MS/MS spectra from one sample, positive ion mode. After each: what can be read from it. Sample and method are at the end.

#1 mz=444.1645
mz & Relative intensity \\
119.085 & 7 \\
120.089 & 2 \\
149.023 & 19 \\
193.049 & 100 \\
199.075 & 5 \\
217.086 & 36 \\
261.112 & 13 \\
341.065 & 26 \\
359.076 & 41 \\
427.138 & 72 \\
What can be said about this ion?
Likely formula C23H22O8 ([M+NH4]+, ion C23H26NO8+). Confidence 0.99. Observed at 11.1 min.
Structure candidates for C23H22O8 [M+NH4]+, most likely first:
- O=C1OCCCCCOC(=O)c2ccc(cc2)C(=O)OCCOC(=O)c2ccc1cc2 (in silico) (0.10)
- CC1(C)COC(=O)c2ccc(cc2)C(=O)OCCOC(=O)c2ccc(cc2)C(=O)OC1 (in silico) (0.07)
- other (0.83)
Peak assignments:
- 119.085 C9H11+
- 149.023 C8H5O3+
- 193.049 C10H9O4+
- 199.075 C13H11O2+
- 217.086 C13H13O3+
- 261.112 C15H17O4+ (C8H9NO4 lost)
- 341.065 C18H13O7+ (C5H13NO lost)
- 359.076 C18H15O8+ (C5H11N lost)
- 427.138 C23H23O8+ (NH3 lost)

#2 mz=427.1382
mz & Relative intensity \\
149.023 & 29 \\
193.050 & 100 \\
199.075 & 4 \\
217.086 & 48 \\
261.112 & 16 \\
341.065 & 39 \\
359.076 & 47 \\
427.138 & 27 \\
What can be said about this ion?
Tentative composition C23H23O8+. Confidence 0.82. Observed at 11.1 min.
Peak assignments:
- 149.023 C8H5O3+
- 193.050 C10H9O4+
- 217.086 C13H13O3+
- 261.112 C15H17O4+ (C8H6O4 lost)
- 341.065 C18H13O7+ (C5H10O lost)
- 359.076 C18H15O8+ (C5H8 lost)
- 427.138 C23H23O8+ (precursor)

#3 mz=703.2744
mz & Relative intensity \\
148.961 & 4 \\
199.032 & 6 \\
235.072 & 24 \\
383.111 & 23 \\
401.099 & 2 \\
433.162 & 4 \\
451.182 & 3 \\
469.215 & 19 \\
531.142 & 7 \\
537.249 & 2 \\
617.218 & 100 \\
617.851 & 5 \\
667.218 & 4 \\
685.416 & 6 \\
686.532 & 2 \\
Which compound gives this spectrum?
Formula only (level 4): C37H42ClF3N2O6, [M+H]+. Observed at 16.8 min.
Peak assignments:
- 617.218 C36H33ClF3N2O2+ (CH10O4 lost)

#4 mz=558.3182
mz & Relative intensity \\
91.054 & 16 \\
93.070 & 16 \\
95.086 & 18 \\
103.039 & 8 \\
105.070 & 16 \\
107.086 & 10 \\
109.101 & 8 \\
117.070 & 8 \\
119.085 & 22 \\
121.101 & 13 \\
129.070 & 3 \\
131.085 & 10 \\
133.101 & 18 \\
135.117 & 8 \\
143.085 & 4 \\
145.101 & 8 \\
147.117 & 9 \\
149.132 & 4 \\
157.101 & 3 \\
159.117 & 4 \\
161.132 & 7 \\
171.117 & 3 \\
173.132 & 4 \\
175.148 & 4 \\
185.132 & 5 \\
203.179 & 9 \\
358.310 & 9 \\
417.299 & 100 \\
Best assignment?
The ion is C28H49NO8P+. Class: Glycerophospholipids. Confidence 1.00. Observed at 18.5 min.
Peak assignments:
- 91.054 C7H7+
- 93.070 C7H9+
- 95.086 C7H11+
- 103.039 C4H7O3+
- 105.070 C8H9+
- 107.086 C8H11+
- 109.101 C8H13+
- 117.070 C9H9+
- 119.085 C9H11+
- 121.101 C9H13+
- 131.085 C10H11+
- 133.101 C10H13+
- 135.117 C10H15+
- 145.101 C11H13+
- 147.117 C11H15+
- 159.117 C12H15+
- 161.132 C12H17+
- 185.132 C14H17+
- 203.179 C15H23+
- 358.310 C24H40NO+
- 417.299 C26H41O4+ (C2H8NO4P lost)

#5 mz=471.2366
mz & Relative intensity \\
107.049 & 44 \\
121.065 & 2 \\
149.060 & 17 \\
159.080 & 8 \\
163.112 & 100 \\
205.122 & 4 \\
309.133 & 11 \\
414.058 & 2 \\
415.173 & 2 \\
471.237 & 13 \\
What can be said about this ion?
The ion is C27H35O7+. Confidence 0.97. Observed at 19.4 min.
Peak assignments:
- 107.049 C7H7O+
- 149.060 C9H9O2+
- 159.080 C11H11O+
- 163.112 C11H15O+
- 309.133 C16H21O6+ (C11H14O lost)
- 471.237 C27H35O7+ (precursor)

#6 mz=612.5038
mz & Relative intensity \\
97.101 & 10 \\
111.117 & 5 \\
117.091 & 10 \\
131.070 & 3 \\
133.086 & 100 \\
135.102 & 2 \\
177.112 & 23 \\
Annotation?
Likely formula C32H66O9 ([M+NH4]+, ion C32H70NO9+). Class: Organooxygen compounds. Confidence 0.97. Observed at 23.5 min.
Structure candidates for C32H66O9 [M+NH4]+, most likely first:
- CCCCCCCCCCCCCCCCOCCOCCOCCOCCOCCOCCOCCOCCO (0.50)
- other (0.50)
Peak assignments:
- 97.101 C7H13+
- 111.117 C8H15+
- 117.091 C6H13O2+

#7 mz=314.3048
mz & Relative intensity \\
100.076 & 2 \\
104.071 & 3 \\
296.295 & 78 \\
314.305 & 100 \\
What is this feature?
Likely formula C19H39NO2 ([M+H]+, ion C19H40NO2+). Confidence 0.89. Observed at 24.6 min.
Peak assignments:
- 296.295 C19H38NO+ (H2O lost)
- 314.305 C19H40NO2+ (precursor)

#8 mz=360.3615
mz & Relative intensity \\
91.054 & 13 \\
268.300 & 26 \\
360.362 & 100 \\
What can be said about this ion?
Cetalkonium, CCCCCCCCCCCCCCCC[N+](C)(C)Cc1ccccc1 or a close isomer (C25H46N, [M]+). Class: Benzene and substituted derivatives. Confidence 0.93. Observed at 25.1 min.
Structure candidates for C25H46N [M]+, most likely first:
- Cetalkonium, CCCCCCCCCCCCCCCC[N+](C)(C)Cc1ccccc1 (0.93)
- other (0.07)
Peak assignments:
- 91.054 C7H7+
- 268.300 C18H38N+ (C7H8 lost)
- 360.362 C25H46N+ (precursor)

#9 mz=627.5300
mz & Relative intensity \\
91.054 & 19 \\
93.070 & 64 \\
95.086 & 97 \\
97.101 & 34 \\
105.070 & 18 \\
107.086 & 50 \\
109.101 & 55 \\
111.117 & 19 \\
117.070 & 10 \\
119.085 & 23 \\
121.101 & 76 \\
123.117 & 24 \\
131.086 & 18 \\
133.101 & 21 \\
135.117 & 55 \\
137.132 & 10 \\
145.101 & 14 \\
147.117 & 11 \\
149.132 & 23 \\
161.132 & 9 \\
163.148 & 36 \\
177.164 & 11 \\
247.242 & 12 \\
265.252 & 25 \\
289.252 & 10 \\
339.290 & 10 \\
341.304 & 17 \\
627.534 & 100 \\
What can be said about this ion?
Likely formula C41H72O5 ([M+H-H2O]+, ion C41H71O4+). Class: Glycerolipids. Confidence 0.99. Observed at 25.5 min.
Peak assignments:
- 91.054 C7H7+
- 93.070 C7H9+
- 95.086 C7H11+
- 97.101 C7H13+
- 105.070 C8H9+
- 107.086 C8H11+
- 109.101 C8H13+
- 111.117 C8H15+
- 117.070 C9H9+
- 119.085 C9H11+
- 121.101 C9H13+
- 123.117 C9H15+
- 131.086 C10H11+
- 133.101 C10H13+
- 135.117 C10H15+
- 137.132 C10H17+
- 145.101 C11H13+
- 147.117 C11H15+
- 149.132 C11H17+
- 161.132 C12H17+
- 163.148 C12H19+
- 177.164 C13H21+
- 247.242 C18H31+
- 265.252 C18H33O+
- 289.252 C20H33O+
- 339.290 C21H39O3+
- 341.304 C21H41O3+
- 627.534 C41H71O4+ (precursor)

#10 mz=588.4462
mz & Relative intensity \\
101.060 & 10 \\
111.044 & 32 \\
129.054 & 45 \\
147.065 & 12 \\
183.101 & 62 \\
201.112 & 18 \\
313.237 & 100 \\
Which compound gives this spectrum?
Likely formula C32H58O8 ([M+NH4]+, ion C32H62NO8+). Confidence 0.96. Observed at 25.6 min.
Peak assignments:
- 101.060 C5H9O2+
- 111.044 C6H7O2+
- 129.054 C6H9O3+
- 147.065 C6H11O4+
- 183.101 C10H15O3+
- 201.112 C10H17O4+
- 313.237 C18H33O4+

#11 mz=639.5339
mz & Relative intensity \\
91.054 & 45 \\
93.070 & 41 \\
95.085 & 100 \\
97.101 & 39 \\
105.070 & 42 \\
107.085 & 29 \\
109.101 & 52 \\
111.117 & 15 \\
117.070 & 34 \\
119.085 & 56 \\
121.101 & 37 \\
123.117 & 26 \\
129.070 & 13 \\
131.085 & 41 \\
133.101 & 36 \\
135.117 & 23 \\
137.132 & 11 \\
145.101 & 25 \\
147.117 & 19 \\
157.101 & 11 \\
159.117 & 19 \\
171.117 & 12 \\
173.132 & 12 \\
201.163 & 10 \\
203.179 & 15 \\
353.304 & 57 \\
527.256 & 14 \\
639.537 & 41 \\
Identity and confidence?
Tentative composition C42H71O4+. Observed at 25.7 min.
Peak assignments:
- 91.054 C7H7+
- 93.070 C7H9+
- 95.085 C7H11+
- 97.101 C7H13+
- 105.070 C8H9+
- 107.085 C8H11+
- 109.101 C8H13+
- 111.117 C8H15+
- 117.070 C9H9+
- 119.085 C9H11+
- 121.101 C9H13+
- 123.117 C9H15+
- 129.070 C10H9+
- 131.085 C10H11+
- 133.101 C10H13+
- 135.117 C10H15+
- 137.132 C10H17+
- 145.101 C11H13+
- 147.117 C11H15+
- 157.101 C12H13+
- 159.117 C12H15+
- 171.117 C13H15+
- 173.132 C13H17+
- 201.163 C15H21+
- 203.179 C15H23+
- 353.304 C22H41O3+
- 639.537 C42H71O4+ (precursor)

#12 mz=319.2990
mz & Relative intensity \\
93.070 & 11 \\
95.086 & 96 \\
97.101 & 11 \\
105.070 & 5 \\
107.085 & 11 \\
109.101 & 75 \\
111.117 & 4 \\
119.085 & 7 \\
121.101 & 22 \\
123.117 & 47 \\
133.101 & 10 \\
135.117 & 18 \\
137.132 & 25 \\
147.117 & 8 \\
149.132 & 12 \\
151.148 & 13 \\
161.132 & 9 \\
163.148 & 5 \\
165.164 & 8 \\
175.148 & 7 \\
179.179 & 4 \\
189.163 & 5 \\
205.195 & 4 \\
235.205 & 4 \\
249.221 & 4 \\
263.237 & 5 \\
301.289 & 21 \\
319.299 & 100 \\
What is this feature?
The ion is C22H39O+. Class: Fatty Acyls. Confidence 1.00. Observed at 26.3 min.
Peak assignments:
- 93.070 C7H9+
- 95.086 C7H11+
- 97.101 C7H13+
- 105.070 C8H9+
- 107.085 C8H11+
- 109.101 C8H13+
- 111.117 C8H15+
- 119.085 C9H11+
- 121.101 C9H13+ (C13H26O lost)
- 123.117 C9H15+ (C13H24O lost)
- 133.101 C10H13+ (C12H26O lost)
- 135.117 C10H15+ (C12H24O lost)
- 137.132 C10H17+ (C12H22O lost)
- 147.117 C11H15+ (C11H24O lost)
- 149.132 C11H17+ (C11H22O lost)
- 151.148 C11H19+ (C11H20O lost)
- 161.132 C12H17+ (C10H22O lost)
- 163.148 C12H19+ (C10H20O lost)
- 165.164 C12H21+ (C10H18O lost)
- 175.148 C13H19+ (C9H20O lost)
- 179.179 C13H23+ (C9H16O lost)
- 189.163 C14H21+ (C8H18O lost)
- 235.205 C16H27O+ (C6H12 lost)
- 249.221 C17H29O+ (C5H10 lost)
- 263.237 C18H31O+ (C4H8 lost)
- 301.289 C22H37+ (H2O lost)
- 319.299 C22H39O+ (precursor)

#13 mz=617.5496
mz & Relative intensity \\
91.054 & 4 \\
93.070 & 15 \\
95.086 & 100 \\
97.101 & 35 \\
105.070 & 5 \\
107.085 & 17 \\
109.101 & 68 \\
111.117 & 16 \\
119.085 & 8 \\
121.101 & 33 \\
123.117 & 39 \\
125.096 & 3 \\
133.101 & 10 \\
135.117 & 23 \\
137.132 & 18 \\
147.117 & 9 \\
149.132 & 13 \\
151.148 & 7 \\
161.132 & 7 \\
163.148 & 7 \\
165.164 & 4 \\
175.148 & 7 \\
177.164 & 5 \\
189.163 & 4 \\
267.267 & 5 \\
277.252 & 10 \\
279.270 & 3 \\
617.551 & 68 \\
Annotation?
The ion is C40H73O4+. Class: Glycerolipids. Confidence 0.94. Observed at 27.9 min.
Peak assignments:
- 93.070 C7H9+
- 95.086 C7H11+
- 97.101 C7H13+
- 105.070 C8H9+
- 107.085 C8H11+
- 109.101 C8H13+
- 111.117 C8H15+
- 119.085 C9H11+
- 121.101 C9H13+
- 123.117 C9H15+
- 133.101 C10H13+
- 135.117 C10H15+
- 137.132 C10H17+
- 147.117 C11H15+
- 149.132 C11H17+
- 151.148 C11H19+
- 161.132 C12H17+
- 163.148 C12H19+
- 175.148 C13H19+
- 177.164 C13H21+
- 189.163 C14H21+
- 267.267 C18H35O+
- 277.252 C19H33O+
- 617.551 C40H73O4+ (precursor)

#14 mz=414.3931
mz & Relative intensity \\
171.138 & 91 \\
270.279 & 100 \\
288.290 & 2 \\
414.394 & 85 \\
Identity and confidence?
The ion is C25H52NO3+. Class: Fatty Acyls. Confidence 0.97. Observed at 29.9 min.
Peak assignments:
- 171.138 C10H19O2+
- 270.279 C17H36NO+ (C8H16O2 lost)
- 414.394 C25H52NO3+ (precursor)

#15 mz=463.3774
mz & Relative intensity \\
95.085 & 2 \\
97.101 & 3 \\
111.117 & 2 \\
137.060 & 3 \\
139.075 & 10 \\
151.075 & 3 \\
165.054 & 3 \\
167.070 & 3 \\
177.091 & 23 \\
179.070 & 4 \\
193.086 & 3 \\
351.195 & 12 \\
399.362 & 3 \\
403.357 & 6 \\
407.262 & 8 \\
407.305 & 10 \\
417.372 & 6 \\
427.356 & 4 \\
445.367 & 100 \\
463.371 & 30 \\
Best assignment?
Likely formula C29H50O4 ([M+H]+, ion C29H51O4+). Confidence 0.85. Observed at 31.2 min.
Structure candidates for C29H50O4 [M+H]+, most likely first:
- CC1=C(C)C(=O)C2(CCC(C)(O)CCCC(C)CCCC(C)CCCC(C)C)OC2(C)C1=O (0.12)
- Alpha-Tocospiro A, CC(=O)C1(O)C(C)=C(C)C(=O)C12CCC(C)(CCCC(C)CCCC(C)CCCC(C)C)O2 (0.11)
- CC1=C(CCC(C)(O)CCCC(C)CCCC(C)CCCC(C)C)C(=O)C2(C)OC2(C)C1=O (0.11)
- CC(=O)C12OC(C)(CCCC(C)CCCC(C)CCCC(C)C)CCC1(O)C(=O)C(C)=C2C (0.05)
- CC1=C2CCC(C)(CCCC(C)CCCC(C)CCCC(C)C)OC23OC3(C)C(C)(O)C1=O (0.03)
- other (0.58)
Peak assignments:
- 139.075 C8H11O2+
- 177.091 C11H13O2+
- 403.357 C27H47O2+ (C2H4O2 lost)
- 417.372 C28H49O2+ (CH2O2 lost)
- 427.356 C29H47O2+ (2 H2O lost)
- 445.367 C29H49O3+ (H2O lost)

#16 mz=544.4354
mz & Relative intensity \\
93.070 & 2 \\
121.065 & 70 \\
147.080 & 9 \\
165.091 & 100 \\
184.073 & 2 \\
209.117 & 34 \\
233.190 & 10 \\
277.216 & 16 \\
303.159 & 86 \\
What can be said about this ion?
The ion is C34H58NO4+. Confidence 0.98. Observed at 31.5 min.
Peak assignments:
- 121.065 C8H9O+
- 147.080 C10H11O+
- 165.091 C10H13O2+
- 209.117 C12H17O3+
- 233.190 C16H25O+
- 277.216 C18H29O2+
- 303.159 C18H23O4+

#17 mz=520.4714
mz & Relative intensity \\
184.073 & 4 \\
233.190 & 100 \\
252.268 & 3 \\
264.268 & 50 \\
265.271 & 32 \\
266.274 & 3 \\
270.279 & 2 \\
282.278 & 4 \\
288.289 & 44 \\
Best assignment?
Cer 18:1;O2/15:2, C33H61NO3, [M+H]+; ceramide by its class-specific fragments. Observed at 32.4 min.
Peak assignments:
- 233.190 C16H25O+
- 264.268 C18H34N+
- 288.289 C17H38NO2+

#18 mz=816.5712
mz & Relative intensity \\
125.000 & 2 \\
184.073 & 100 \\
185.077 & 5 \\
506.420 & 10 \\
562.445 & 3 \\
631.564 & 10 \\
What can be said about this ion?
[M+H]+ of PS 38:2, C44H82NO10P. Confidence 0.92. Observed at 32.6 min.
Peak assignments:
- 184.073 C5H15NO4P+
- 506.420 C31H56NO4+
- 631.564 C41H75O4+ (C3H8NO6P lost)

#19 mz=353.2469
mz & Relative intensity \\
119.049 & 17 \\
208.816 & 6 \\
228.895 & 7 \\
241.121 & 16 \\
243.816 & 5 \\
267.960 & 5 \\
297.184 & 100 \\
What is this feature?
The ion is C24H33O2+. Confidence 0.99. Observed at 36.6 min.
Peak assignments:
- 119.049 C8H7O+
- 297.184 C20H25O2+ (C4H8 lost)

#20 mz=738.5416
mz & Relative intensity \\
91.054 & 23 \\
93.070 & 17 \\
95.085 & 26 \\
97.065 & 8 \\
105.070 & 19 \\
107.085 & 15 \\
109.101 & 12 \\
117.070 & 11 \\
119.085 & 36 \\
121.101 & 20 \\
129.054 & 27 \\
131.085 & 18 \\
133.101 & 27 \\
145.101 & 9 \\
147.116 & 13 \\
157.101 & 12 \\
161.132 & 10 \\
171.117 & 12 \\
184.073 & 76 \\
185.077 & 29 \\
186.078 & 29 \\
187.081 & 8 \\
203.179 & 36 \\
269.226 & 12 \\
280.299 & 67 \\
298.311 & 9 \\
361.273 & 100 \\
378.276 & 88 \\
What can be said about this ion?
Level 3: PC O-34:5 | C42H76NO7P | [M+H]+. Observed at 44.5 min.
Peak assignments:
- 91.054 C7H7+
- 93.070 C7H9+
- 95.085 C7H11+
- 97.065 C6H9O+
- 105.070 C8H9+
- 107.085 C8H11+
- 109.101 C8H13+
- 117.070 C9H9+
- 119.085 C9H11+
- 121.101 C9H13+
- 129.054 C6H9O3+
- 131.085 C10H11+
- 133.101 C10H13+
- 145.101 C11H13+
- 147.116 C11H15+
- 157.101 C12H13+
- 161.132 C12H17+
- 171.117 C13H15+
- 184.073 C5H15NO4P+
- 203.179 C15H23+
- 269.226 C20H29+
- 280.299 C19H38N+
- 298.311 C19H40NO+
- 361.273 C23H37O3+
- 378.276 C19H41NO4P+

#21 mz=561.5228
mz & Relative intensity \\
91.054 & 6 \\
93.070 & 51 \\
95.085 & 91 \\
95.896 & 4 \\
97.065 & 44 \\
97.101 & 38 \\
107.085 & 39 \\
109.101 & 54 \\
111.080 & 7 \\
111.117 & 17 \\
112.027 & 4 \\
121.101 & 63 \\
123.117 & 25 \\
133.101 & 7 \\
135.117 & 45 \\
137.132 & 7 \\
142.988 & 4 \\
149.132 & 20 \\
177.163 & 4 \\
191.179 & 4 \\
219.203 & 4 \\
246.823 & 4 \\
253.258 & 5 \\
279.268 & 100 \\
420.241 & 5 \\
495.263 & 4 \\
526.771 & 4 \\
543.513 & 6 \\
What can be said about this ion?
Tentative composition C37H69O3+. Confidence 0.87. Observed at 48.3 min.
Peak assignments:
- 91.054 C7H7+
- 93.070 C7H9+
- 95.085 C7H11+
- 97.065 C6H9O+
- 97.101 C7H13+
- 107.085 C8H11+
- 109.101 C8H13+
- 111.080 C7H11O+
- 111.117 C8H15+
- 121.101 C9H13+
- 123.117 C9H15+
- 133.101 C10H13+
- 135.117 C10H15+
- 137.132 C10H17+
- 149.132 C11H17+
- 177.163 C13H21+
- 191.179 C14H23+
- 279.268 C19H35O+
- 543.513 C37H67O2+ (H2O lost)

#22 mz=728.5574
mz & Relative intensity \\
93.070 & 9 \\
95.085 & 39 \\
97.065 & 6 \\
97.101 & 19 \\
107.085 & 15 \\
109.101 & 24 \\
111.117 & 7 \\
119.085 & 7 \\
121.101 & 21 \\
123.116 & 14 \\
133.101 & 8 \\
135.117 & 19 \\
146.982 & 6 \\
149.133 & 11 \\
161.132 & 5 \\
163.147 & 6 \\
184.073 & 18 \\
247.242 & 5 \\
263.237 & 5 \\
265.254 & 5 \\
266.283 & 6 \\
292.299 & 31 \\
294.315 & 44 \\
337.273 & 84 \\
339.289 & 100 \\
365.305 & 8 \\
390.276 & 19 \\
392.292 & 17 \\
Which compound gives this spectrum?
Likely formula C41H78NO7P ([M+H]+, ion C41H79NO7P+). Class: Glycerophospholipids. Confidence 0.97. Observed at 51.1 min.
Peak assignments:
- 93.070 C7H9+
- 95.085 C7H11+
- 97.065 C6H9O+
- 97.101 C7H13+
- 107.085 C8H11+
- 109.101 C8H13+
- 111.117 C8H15+
- 119.085 C9H11+
- 121.101 C9H13+
- 123.116 C9H15+
- 133.101 C10H13+
- 135.117 C10H15+
- 149.133 C11H17+
- 161.132 C12H17+
- 163.147 C12H19+
- 184.073 C5H15NO4P+
- 247.242 C18H31+
- 263.237 C18H31O+
- 266.283 C18H36N+
- 292.299 C20H38N+
- 294.315 C20H40N+
- 337.273 C21H37O3+
- 339.289 C21H39O3+
- 365.305 C23H41O3+
- 390.276 C20H41NO4P+
- 392.292 C20H43NO4P+

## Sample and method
Organism: Homo sapiens
MS platform: LTQ Orbitrap Velos
Preparation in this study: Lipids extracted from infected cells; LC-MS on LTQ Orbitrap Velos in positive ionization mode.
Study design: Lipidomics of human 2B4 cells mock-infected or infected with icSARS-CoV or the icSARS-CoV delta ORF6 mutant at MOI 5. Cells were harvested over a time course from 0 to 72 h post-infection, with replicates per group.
This injection: time: 72 h post-infection; treatment: icSARS-CoV infection; dose: MOI 5; method: lipidomics, positive ionization, LTQ Orbitrap Velos; strain: 2B4; material: cells
Study: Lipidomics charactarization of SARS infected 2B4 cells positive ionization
